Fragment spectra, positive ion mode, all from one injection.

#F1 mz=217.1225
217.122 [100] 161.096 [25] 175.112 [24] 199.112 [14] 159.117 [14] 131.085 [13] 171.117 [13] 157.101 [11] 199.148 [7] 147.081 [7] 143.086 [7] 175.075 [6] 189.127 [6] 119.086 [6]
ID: Ion formula C14H17O2+; adduct and structure open. Estimated probability 1.00. RT = 9.6 min.
Assigned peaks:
  m/z 217.122 C14H17O2+ precursor
  m/z 199.112 C14H15O+ (H2O lost)
  m/z 189.127 C13H17O+ (CO lost)
  m/z 175.112 C12H15O+ (C2H2O lost)
  m/z 175.075 C11H11O2+ (C3H6 lost)
  m/z 171.117 C13H15+ (CH2O2 lost)
  m/z 161.096 C11H13O+ (C3H4O lost)
  m/z 159.117 C12H15+ (C2H2O2 lost)
  m/z 157.101 C12H13+ (C2H4O2 lost)
  m/z 147.081 C10H11O+ (C4H6O lost)
  m/z 143.086 C11H11+ (C3H6O2 lost)
  m/z 131.085 C10H11+ (C4H6O2 lost)
  m/z 119.086 C9H11+ (C5H6O2 lost)

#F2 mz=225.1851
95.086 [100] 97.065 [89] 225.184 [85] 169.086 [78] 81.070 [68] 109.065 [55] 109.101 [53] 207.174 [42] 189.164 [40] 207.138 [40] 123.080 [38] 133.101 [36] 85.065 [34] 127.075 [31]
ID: Ion formula C14H25O2+; adduct and structure open. Estimated probability 0.97. RT = 9.7 min.
Assigned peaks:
  m/z 225.184 C14H25O2+ precursor
  m/z 207.174 C14H23O+ (H2O lost)
  m/z 189.164 C14H21+ (2 H2O lost)
  m/z 127.075 C7H11O2+ (C7H14 lost)
  m/z 123.080 C8H11O+ (C6H14O lost)
  m/z 109.101 C8H13+ (C6H12O2 lost)
  m/z 109.065 C7H9O+ (C7H16O lost)
  m/z 97.065 C6H9O+ (C8H16O lost)
  m/z 95.086 C7H11+ (C7H14O2 lost)
  m/z 85.065 C5H9O+ (C9H16O lost)
  m/z 81.070 C6H9+ (C8H16O2 lost)

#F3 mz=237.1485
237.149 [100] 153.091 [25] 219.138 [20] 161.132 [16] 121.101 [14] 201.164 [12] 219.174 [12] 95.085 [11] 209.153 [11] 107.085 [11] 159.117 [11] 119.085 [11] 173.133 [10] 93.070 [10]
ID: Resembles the [M+H]+ spectrum of 6-Oxocativic acid (CC1=CC(=O)C2C(C)(C)CCCC2(C)C1CCC(C)CC(=O)O, m/z 321.2424); the precursor differs by -C6H12. So [M+H]+ of C14H20O3. The formula is firmer than the structure. RT = 10.0 min.
Assigned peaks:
  m/z 237.149 C14H21O3+ precursor
  m/z 219.138 C14H19O2+ (H2O lost)
  m/z 173.133 C13H17+ (CH2O2 + H2O lost)
  m/z 161.132 C12H17+ (C2H4O3 lost)
  m/z 159.117 C12H15+ (C2H6O3 lost)
  m/z 121.101 C9H13+ (C5H8O3 lost)
  m/z 119.085 C9H11+ (C5H10O3 lost)
  m/z 107.085 C8H11+ (C6H10O3 lost)
  m/z 95.085 C7H11+ (C7H10O3 lost)
  m/z 93.070 C7H9+ (C7H12O3 lost)

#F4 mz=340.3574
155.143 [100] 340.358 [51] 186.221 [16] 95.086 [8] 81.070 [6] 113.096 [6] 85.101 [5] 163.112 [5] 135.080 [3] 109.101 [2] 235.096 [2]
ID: Ion formula C22H46NO+; adduct and structure open. Estimated probability 1.00. RT = 10.2 min.
Assigned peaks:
  m/z 340.358 C22H46NO+ precursor
  m/z 186.221 C12H28N+ (C10H18O lost)
  m/z 155.143 C10H19O+ (C12H27N lost)
  m/z 113.096 C7H13O+
  m/z 95.086 C7H11+
  m/z 85.101 C6H13+
  m/z 81.070 C6H9+

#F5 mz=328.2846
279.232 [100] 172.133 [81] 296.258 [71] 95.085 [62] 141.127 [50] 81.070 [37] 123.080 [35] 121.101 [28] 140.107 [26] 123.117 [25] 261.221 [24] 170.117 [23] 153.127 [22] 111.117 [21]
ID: Ion formula C19H38NO3+; adduct and structure open. Estimated probability 1.00. RT = 10.2 min.
Assigned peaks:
  m/z 296.258 C18H34NO2+ (CH4O lost)
  m/z 279.232 C18H31O2+ (CH7NO lost)
  m/z 261.221 C18H29O+ (CH9NO2 lost)
  m/z 172.133 C9H18NO2+ (C10H20O lost)
  m/z 170.117 C9H16NO2+ (C10H22O lost)
  m/z 153.127 C10H17O+ (C9H21NO2 lost)
  m/z 141.127 C9H17O+ (C10H21NO2 lost)
  m/z 140.107 C8H14NO+ (C11H24O2 lost)
  m/z 123.117 C9H15+
  m/z 123.080 C8H11O+
  m/z 121.101 C9H13+
  m/z 111.117 C8H15+
  m/z 95.085 C7H11+
  m/z 81.070 C6H9+

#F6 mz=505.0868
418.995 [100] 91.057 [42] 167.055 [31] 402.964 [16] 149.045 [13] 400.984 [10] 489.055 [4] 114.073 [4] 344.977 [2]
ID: No annotation. RT = 10.2 min

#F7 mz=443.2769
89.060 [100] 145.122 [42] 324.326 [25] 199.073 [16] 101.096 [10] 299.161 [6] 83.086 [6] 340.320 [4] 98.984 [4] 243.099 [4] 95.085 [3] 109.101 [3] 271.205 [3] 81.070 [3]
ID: Ion C20H44O8P+, likely [M+H]+ of C20H43O8P; structure open. Estimated probability 0.93. RT = 10.4 min.
Possible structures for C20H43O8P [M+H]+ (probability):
  CCCCOCCOCCOP(=O)(OCCOCCCC)OCCOCCCC (in silico): 0.09
  CCCCOCCOCCOP(=O)(OCCCC)OCCOCCOCCCC (in silico): 0.08
  something else: 0.83
Assigned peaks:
  m/z 299.161 C12H28O6P+ (C8H16O2 lost)
  m/z 199.073 C6H16O5P+
  m/z 145.122 C8H17O2+
  m/z 101.096 C6H13O+
  m/z 98.984 H4O4P+
  m/z 89.060 C4H9O2+
  m/z 83.086 C6H11+

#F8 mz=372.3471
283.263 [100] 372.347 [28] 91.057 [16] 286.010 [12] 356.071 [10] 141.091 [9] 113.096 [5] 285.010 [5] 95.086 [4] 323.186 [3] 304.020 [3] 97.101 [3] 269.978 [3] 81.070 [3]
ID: Ion formula C22H46NO3+; adduct and structure open. Estimated probability 0.97. RT = 10.5 min.
Assigned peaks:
  m/z 372.347 C22H46NO3+ precursor
  m/z 283.263 C18H35O2+ (C4H11NO lost)
  m/z 141.091 C8H13O2+
  m/z 113.096 C7H13O+

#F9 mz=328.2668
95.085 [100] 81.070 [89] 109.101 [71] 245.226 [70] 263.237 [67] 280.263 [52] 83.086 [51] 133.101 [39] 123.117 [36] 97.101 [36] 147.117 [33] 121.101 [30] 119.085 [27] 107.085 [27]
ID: Level 4: C19H37NOS | [M+H]+. RT = 10.5 min.
Assigned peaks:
  m/z 280.263 C18H34NO+ (CH4S lost)
  m/z 263.237 C18H31O+ (CH7NS lost)
  m/z 245.226 C18H29+ (CH9NOS lost)
  m/z 147.117 C11H15+ (C8H23NOS lost)
  m/z 133.101 C10H13+ (C9H25NOS lost)
  m/z 123.117 C9H15+
  m/z 121.101 C9H13+
  m/z 119.085 C9H11+
  m/z 109.101 C8H13+
  m/z 107.085 C8H11+
  m/z 97.101 C7H13+
  m/z 95.085 C7H11+
  m/z 83.086 C6H11+
  m/z 81.070 C6H9+

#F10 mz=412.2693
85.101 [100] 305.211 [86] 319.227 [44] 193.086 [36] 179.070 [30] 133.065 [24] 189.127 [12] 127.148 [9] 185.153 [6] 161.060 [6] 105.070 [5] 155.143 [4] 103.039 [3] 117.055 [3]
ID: Ion formula C22H38NO6+; adduct and structure open. Estimated probability 0.96. RT = 10.6 min.
Assigned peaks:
  m/z 319.227 C20H31O3+ (C2H7NO3 lost)
  m/z 305.211 C19H29O3+ (C3H9NO3 lost)
  m/z 193.086 C11H13O3+
  m/z 189.127 C13H17O+
  m/z 185.153 C11H21O2+
  m/z 179.070 C10H11O3+
  m/z 161.060 C10H9O2+
  m/z 133.065 C9H9O+
  m/z 127.148 C9H19+
  m/z 105.070 C8H9+
  m/z 85.101 C6H13+

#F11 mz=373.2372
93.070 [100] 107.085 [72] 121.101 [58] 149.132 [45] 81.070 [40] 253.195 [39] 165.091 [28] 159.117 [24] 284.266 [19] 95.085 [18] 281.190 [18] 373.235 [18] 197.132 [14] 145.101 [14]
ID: Ion formula C23H33O4+; adduct and structure open. Estimated probability 1.00. RT = 10.6 min.
Assigned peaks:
  m/z 373.235 C23H33O4+ precursor
  m/z 281.190 C20H25O+ (C3H8O3 lost)
  m/z 253.195 C19H25+ (C4H8O4 lost)
  m/z 197.132 C15H17+ (C8H16O4 lost)
  m/z 165.091 C10H13O2+
  m/z 159.117 C12H15+
  m/z 149.132 C11H17+
  m/z 145.101 C11H13+
  m/z 121.101 C9H13+
  m/z 107.085 C8H11+
  m/z 95.085 C7H11+
  m/z 93.070 C7H9+
  m/z 81.070 C6H9+

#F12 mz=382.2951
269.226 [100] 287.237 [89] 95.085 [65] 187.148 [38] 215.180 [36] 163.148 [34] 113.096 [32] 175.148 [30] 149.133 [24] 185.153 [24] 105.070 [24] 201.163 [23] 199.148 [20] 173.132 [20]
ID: Ion formula C22H40NO4+; adduct and structure open. Estimated probability 0.99. RT = 10.6 min.
Assigned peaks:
  m/z 287.237 C20H31O+ (C2H9NO3 lost)
  m/z 269.226 C20H29+ (C2H11NO4 lost)
  m/z 201.163 C15H21+ (C7H19NO4 lost)
  m/z 199.148 C15H19+ (C7H21NO4 lost)
  m/z 187.148 C14H19+ (C8H21NO4 lost)
  m/z 185.153 C11H21O2+ (C11H19NO2 lost)
  m/z 175.148 C13H19+
  m/z 173.132 C13H17+
  m/z 163.148 C12H19+
  m/z 149.133 C11H17+
  m/z 113.096 C7H13O+
  m/z 105.070 C8H9+
  m/z 95.085 C7H11+

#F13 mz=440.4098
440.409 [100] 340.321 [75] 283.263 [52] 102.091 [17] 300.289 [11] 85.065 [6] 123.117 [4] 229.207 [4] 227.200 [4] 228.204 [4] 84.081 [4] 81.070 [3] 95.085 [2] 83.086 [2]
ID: Ion C27H54NO3+, likely [M+H]+ of C27H53NO3; structure open. Class: Fatty Acyls. Estimated probability 0.97. RT = 10.6 min.
Possible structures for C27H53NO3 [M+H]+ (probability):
  CCCCCCCCCCCCCCCC(=O)OCCN1C(C)(C)CC(O)CC1(C)C (in silico): 0.20
  something else: 0.80
Assigned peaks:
  m/z 440.409 C27H54NO3+ precursor
  m/z 340.321 C21H42NO2+ (C6H12O lost)
  m/z 300.289 C18H38NO2+ (C9H16O lost)
  m/z 283.263 C18H35O2+ (C9H19NO lost)
  m/z 227.200 C14H27O2+
  m/z 123.117 C9H15+
  m/z 102.091 C5H12NO+
  m/z 85.065 C5H9O+
  m/z 84.081 C5H10N+
  m/z 81.070 C6H9+

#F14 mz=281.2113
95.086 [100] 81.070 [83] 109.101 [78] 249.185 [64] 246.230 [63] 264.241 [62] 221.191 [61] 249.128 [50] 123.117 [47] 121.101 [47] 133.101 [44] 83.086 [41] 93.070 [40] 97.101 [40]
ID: Ion formula C17H29O3+; adduct and structure open. Estimated probability 0.99. RT = 10.8 min.
Assigned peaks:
  m/z 249.185 C16H25O2+ (CH4O lost)
  m/z 221.191 C15H25O+ (C2H4O2 lost)
  m/z 133.101 C10H13+ (C7H16O3 lost)
  m/z 123.117 C9H15+ (C8H14O3 lost)
  m/z 121.101 C9H13+ (C8H16O3 lost)
  m/z 109.101 C8H13+ (C9H16O3 lost)
  m/z 97.101 C7H13+ (C10H16O3 lost)
  m/z 95.086 C7H11+ (C10H18O3 lost)
  m/z 93.070 C7H9+ (C10H20O3 lost)
  m/z 83.086 C6H11+ (C11H18O3 lost)
  m/z 81.070 C6H9+

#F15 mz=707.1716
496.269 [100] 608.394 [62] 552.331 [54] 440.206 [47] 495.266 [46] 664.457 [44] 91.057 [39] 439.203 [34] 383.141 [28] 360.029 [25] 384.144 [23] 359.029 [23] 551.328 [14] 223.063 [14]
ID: Not annotated. RT = 11.0 min

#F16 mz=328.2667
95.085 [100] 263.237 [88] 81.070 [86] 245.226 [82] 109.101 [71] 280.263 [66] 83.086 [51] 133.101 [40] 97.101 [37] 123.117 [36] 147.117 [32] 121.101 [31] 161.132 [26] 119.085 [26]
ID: Ion C19H38NOS+; neutral C19H37NOS, RDBE 2; structure open. RT = 11.0 min.
Assigned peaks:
  m/z 280.263 C18H34NO+ (CH4S lost)
  m/z 263.237 C18H31O+ (CH7NS lost)
  m/z 245.226 C18H29+ (CH9NOS lost)
  m/z 161.132 C12H17+ (C7H21NOS lost)
  m/z 147.117 C11H15+ (C8H23NOS lost)
  m/z 133.101 C10H13+ (C9H25NOS lost)
  m/z 123.117 C9H15+
  m/z 121.101 C9H13+
  m/z 119.085 C9H11+
  m/z 109.101 C8H13+
  m/z 97.101 C7H13+
  m/z 95.085 C7H11+
  m/z 83.086 C6H11+
  m/z 81.070 C6H9+

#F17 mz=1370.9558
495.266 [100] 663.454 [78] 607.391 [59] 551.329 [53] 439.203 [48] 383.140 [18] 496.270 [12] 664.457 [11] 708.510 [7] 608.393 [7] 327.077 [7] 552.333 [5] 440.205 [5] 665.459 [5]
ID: Not annotated. RT = 11.1 min

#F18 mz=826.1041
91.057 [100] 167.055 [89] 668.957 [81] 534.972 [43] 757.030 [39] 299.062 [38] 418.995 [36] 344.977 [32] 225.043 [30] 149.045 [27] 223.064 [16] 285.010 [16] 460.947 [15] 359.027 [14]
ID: No confident match or formula. RT = 11.1 min

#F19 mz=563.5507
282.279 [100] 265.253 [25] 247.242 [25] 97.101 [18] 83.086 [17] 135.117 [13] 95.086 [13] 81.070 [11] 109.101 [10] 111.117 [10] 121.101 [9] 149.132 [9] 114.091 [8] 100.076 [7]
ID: Ion formula C36H71N2O2+; adduct and structure open. Class: Fatty Acyls. Estimated probability 1.00. RT = 11.3 min.
Assigned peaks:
  m/z 282.279 C18H36NO+
  m/z 265.253 C18H33O+
  m/z 247.242 C18H31+
  m/z 149.132 C11H17+
  m/z 135.117 C10H15+
  m/z 121.101 C9H13+
  m/z 114.091 C6H12NO+
  m/z 111.117 C8H15+
  m/z 109.101 C8H13+
  m/z 100.076 C5H10NO+
  m/z 97.101 C7H13+
  m/z 95.086 C7H11+
  m/z 83.086 C6H11+
  m/z 81.070 C6H9+

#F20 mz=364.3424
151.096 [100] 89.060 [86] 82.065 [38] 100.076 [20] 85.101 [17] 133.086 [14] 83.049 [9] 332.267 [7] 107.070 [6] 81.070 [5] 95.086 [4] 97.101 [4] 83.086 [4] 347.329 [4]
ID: Ion formula C20H46NO4+; adduct and structure open. Class: Organooxygen compounds. Estimated probability 0.98. RT = 11.3 min.
Assigned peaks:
  m/z 151.096 C6H15O4+
  m/z 107.070 C4H11O3+
  m/z 97.101 C7H13+
  m/z 95.086 C7H11+
  m/z 85.101 C6H13+
  m/z 83.049 C5H7O+
  m/z 81.070 C6H9+

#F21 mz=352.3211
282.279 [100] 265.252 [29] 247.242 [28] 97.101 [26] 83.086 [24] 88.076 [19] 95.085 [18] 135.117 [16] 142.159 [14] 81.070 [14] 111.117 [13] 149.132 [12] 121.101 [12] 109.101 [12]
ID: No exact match. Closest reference: FA 18:1 amide ([M+H]+ 282.2791), shifted by +70.0419 (+C4H6O). Formula C22H41NO2, [M+H]+. Treat the relationship as a lead only. RT = 11.4 min.
Assigned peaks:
  m/z 282.279 C18H36NO+ (C4H6O lost)
  m/z 265.252 C18H33O+ (C4H9NO lost)
  m/z 247.242 C18H31+ (C4H11NO2 lost)
  m/z 149.132 C11H17+
  m/z 135.117 C10H15+
  m/z 121.101 C9H13+
  m/z 111.117 C8H15+
  m/z 109.101 C8H13+
  m/z 97.101 C7H13+
  m/z 95.085 C7H11+
  m/z 83.086 C6H11+
  m/z 81.070 C6H9+

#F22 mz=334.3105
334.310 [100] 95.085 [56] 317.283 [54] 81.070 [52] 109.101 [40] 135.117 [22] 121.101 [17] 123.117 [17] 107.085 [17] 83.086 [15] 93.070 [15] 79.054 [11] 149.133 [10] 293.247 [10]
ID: Ion formula C22H40NO+; adduct and structure open. Estimated probability 1.00. RT = 11.4 min.
Assigned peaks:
  m/z 334.310 C22H40NO+ precursor
  m/z 317.283 C22H37O+ (NH3 lost)
  m/z 149.133 C11H17+ (C11H23NO lost)
  m/z 135.117 C10H15+ (C12H25NO lost)
  m/z 123.117 C9H15+
  m/z 121.101 C9H13+
  m/z 109.101 C8H13+
  m/z 107.085 C8H11+
  m/z 95.085 C7H11+
  m/z 93.070 C7H9+
  m/z 83.086 C6H11+
  m/z 81.070 C6H9+
  m/z 79.054 C6H7+

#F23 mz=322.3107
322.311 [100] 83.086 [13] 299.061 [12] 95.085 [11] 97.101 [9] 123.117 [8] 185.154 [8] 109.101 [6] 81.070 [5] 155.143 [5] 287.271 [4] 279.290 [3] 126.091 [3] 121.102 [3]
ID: Ion formula C21H40NO+; adduct and structure open. Estimated probability 0.98. RT = 11.7 min.
Assigned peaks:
  m/z 322.311 C21H40NO+ precursor
  m/z 155.143 C10H19O+ (C11H21N lost)
  m/z 126.091 C7H12NO+ (C14H28 lost)
  m/z 123.117 C9H15+ (C12H25NO lost)
  m/z 121.102 C9H13+
  m/z 109.101 C8H13+
  m/z 97.101 C7H13+
  m/z 95.085 C7H11+
  m/z 83.086 C6H11+
  m/z 81.070 C6H9+

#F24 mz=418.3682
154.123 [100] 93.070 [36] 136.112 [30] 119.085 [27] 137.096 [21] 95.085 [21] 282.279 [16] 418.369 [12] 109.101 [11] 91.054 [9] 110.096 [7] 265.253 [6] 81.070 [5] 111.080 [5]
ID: Tentative composition C27H48NO2+. Estimated probability 0.60. RT = 11.7 min.
Assigned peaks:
  m/z 418.369 C27H48NO2+ precursor
  m/z 282.279 C18H36NO+ (C9H12O lost)
  m/z 265.253 C18H33O+ (C9H15NO lost)
  m/z 154.123 C9H16NO+
  m/z 137.096 C9H13O+
  m/z 136.112 C9H14N+
  m/z 119.085 C9H11+
  m/z 111.080 C7H11O+
  m/z 110.096 C7H12N+
  m/z 109.101 C8H13+
  m/z 95.085 C7H11+
  m/z 93.070 C7H9+
  m/z 91.054 C7H7+
  m/z 81.070 C6H9+

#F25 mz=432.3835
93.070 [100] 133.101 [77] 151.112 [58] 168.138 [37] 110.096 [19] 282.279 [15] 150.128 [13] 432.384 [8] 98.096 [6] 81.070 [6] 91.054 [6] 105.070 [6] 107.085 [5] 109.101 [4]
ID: Ion C28H50NO2+, likely [M+H]+ of C28H49NO2; structure open. Estimated probability 0.77. RT = 11.8 min.
Assigned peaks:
  m/z 432.384 C28H50NO2+ precursor
  m/z 282.279 C18H36NO+ (C10H14O lost)
  m/z 168.138 C10H18NO+
  m/z 151.112 C10H15O+
  m/z 150.128 C10H16N+
  m/z 133.101 C10H13+
  m/z 110.096 C7H12N+
  m/z 109.101 C8H13+
  m/z 107.085 C8H11+
  m/z 105.070 C8H9+
  m/z 98.096 C6H12N+
  m/z 93.070 C7H9+
  m/z 91.054 C7H7+
  m/z 81.070 C6H9+

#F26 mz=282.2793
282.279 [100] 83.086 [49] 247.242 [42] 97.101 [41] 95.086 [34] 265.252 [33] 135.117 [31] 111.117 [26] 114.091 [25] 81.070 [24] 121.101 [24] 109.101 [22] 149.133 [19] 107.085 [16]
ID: Ion formula C18H36NO+; adduct and structure open. Class: Fatty Acyls. Estimated probability 1.00. RT = 11.8 min.
Assigned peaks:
  m/z 282.279 C18H36NO+ precursor
  m/z 265.252 C18H33O+ (NH3 lost)
  m/z 247.242 C18H31+ (H2O + NH3 lost)
  m/z 149.133 C11H17+ (C7H19NO lost)
  m/z 135.117 C10H15+ (C8H21NO lost)
  m/z 121.101 C9H13+ (C9H23NO lost)
  m/z 114.091 C6H12NO+ (C12H24 lost)
  m/z 111.117 C8H15+ (C10H21NO lost)
  m/z 109.101 C8H13+ (C10H23NO lost)
  m/z 107.085 C8H11+ (C10H25NO lost)
  m/z 97.101 C7H13+ (C11H23NO lost)
  m/z 95.086 C7H11+ (C11H25NO lost)
  m/z 83.086 C6H11+ (C12H25NO lost)
  m/z 81.070 C6H9+

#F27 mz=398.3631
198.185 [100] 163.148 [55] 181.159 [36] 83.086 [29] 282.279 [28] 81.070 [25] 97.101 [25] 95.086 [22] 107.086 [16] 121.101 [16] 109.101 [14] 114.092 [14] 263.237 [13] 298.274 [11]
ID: Ion C24H48NO3+, likely [M+H]+ of C24H47NO3; structure open. Estimated probability 0.94. RT = 11.8 min.
Possible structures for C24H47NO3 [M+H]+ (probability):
  12-(dodecanoylamino)dodecanoic acid, CCCCCCCCCCCC(=O)NCCCCCCCCCCCC(=O)O: 0.13
  CCCCCCCCCCCC(=O)OC(CCCCCCCCC)CC(N)=O (in silico): 0.08
  something else: 0.79
Assigned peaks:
  m/z 298.274 C18H36NO2+ (C6H12O lost)
  m/z 282.279 C18H36NO+ (C6H12O2 lost)
  m/z 198.185 C12H24NO+
  m/z 181.159 C12H21O+
  m/z 163.148 C12H19+
  m/z 121.101 C9H13+
  m/z 114.092 C6H12NO+
  m/z 109.101 C8H13+
  m/z 107.086 C8H11+
  m/z 97.101 C7H13+
  m/z 95.086 C7H11+
  m/z 83.086 C6H11+
  m/z 81.070 C6H9+

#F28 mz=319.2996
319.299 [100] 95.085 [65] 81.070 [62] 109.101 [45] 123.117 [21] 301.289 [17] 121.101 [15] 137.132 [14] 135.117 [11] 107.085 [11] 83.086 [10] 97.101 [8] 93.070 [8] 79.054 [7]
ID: Ion formula C22H39O+; adduct and structure open. Class: Fatty Acyls. Estimated probability 1.00. RT = 11.8 min.
Assigned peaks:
  m/z 319.299 C22H39O+ precursor
  m/z 301.289 C22H37+ (H2O lost)
  m/z 137.132 C10H17+ (C12H22O lost)
  m/z 135.117 C10H15+ (C12H24O lost)
  m/z 123.117 C9H15+ (C13H24O lost)
  m/z 121.101 C9H13+ (C13H26O lost)
  m/z 109.101 C8H13+
  m/z 107.085 C8H11+
  m/z 97.101 C7H13+
  m/z 95.085 C7H11+
  m/z 93.070 C7H9+
  m/z 83.086 C6H11+
  m/z 81.070 C6H9+
  m/z 79.054 C6H7+

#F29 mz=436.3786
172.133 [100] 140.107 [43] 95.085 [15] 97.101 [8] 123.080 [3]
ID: Ion C27H50NO3+, likely [M+H]+ of C27H49NO3; structure open. Estimated probability 0.97. RT = 11.9 min.
Assigned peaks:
  m/z 172.133 C9H18NO2+
  m/z 140.107 C8H14NO+
  m/z 97.101 C7H13+
  m/z 95.085 C7H11+

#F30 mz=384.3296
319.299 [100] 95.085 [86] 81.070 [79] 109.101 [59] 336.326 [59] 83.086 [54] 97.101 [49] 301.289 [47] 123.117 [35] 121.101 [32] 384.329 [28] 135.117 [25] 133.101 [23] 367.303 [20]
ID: Ion C23H46NOS+, likely [M+H]+ of C23H45NOS; structure open. Estimated probability 0.85. RT = 11.9 min.
Assigned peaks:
  m/z 384.329 C23H46NOS+ precursor
  m/z 367.303 C23H43OS+ (NH3 lost)
  m/z 336.326 C22H42NO+ (CH4S lost)
  m/z 319.299 C22H39O+ (CH7NS lost)
  m/z 301.289 C22H37+ (CH9NOS lost)
  m/z 135.117 C10H15+
  m/z 133.101 C10H13+
  m/z 123.117 C9H15+
  m/z 121.101 C9H13+
  m/z 109.101 C8H13+
  m/z 97.101 C7H13+
  m/z 95.085 C7H11+
  m/z 83.086 C6H11+
  m/z 81.070 C6H9+

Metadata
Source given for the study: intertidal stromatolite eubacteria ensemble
MS platform: Q Exactive
Sample metadata: site: S1; setting: stromatolite barrage pool; method: C18 reverse phase, positive ESI, Q Exactive; material: pool water (dissolved organic matter)
Dataset: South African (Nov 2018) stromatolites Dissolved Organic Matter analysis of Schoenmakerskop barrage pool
